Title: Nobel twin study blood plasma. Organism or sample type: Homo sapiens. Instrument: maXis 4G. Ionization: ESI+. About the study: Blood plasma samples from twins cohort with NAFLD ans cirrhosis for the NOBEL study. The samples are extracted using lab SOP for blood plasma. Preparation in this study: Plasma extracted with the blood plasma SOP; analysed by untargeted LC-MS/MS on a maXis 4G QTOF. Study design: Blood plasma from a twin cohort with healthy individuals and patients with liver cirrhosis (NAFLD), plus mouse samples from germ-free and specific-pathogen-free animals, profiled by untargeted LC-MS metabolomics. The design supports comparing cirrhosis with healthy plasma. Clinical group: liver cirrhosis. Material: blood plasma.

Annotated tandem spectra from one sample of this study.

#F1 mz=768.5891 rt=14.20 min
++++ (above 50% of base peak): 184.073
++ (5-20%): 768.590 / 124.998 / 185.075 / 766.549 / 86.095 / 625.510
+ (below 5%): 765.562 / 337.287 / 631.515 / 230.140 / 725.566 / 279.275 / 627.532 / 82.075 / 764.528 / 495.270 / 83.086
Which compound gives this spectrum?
Level 3: PC O-36:4 | C44H82NO7P | [M+H]+.

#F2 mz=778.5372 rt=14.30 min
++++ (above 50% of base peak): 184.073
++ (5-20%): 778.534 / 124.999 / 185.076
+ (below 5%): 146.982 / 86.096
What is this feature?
Ion C44H77NO8P+, likely [M+H]+ of C44H76NO8P; structure open. Class: Glycerophospholipids. (p = 0.96)

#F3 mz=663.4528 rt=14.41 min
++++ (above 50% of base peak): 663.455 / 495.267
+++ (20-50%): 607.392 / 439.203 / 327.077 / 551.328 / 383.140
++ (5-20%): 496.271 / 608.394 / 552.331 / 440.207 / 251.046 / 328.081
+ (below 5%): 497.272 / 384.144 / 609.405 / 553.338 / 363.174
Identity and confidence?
Putatively Tris(2,4-di-tert-butylphenyl)phosphate (C42H63O4P, [M+H]+): CC(C)(C)c1ccc(OP(=O)(Oc2ccc(C(C)(C)C)cc2C(C)(C)C)Oc2ccc(C(C)(C)C)cc2C(C)(C)C)c(C(C)(C)C)c1. Compound class: Organic phosphoric acids and derivatives.

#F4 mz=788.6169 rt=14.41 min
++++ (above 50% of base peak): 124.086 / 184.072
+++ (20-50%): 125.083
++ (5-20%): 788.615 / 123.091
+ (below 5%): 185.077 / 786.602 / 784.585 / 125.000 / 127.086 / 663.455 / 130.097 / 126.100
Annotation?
PC 36:1, C44H86NO8P, [M+H]+; phosphatidylcholine by its class-specific fragments.

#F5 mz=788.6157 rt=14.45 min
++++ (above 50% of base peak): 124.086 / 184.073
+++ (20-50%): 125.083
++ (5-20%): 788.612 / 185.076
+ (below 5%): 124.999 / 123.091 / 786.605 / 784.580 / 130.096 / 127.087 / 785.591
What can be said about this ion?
Level 3: PC 36:1 | C44H86NO8P | [M+H]+.

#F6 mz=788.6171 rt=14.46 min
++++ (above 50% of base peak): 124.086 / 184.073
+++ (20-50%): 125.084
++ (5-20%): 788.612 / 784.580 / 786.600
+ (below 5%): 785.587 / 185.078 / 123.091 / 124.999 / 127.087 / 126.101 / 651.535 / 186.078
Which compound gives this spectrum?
Lipid: PC 36:1 (C44H86NO8P, [M+H]+).

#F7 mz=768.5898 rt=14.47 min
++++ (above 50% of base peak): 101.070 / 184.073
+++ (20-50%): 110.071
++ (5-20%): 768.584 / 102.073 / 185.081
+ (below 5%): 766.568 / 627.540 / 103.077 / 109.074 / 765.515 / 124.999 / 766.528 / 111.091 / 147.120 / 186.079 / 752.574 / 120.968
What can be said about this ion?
[M+H]+ of PC O-36:4, C44H82NO7P (rule-based lipid annotation).
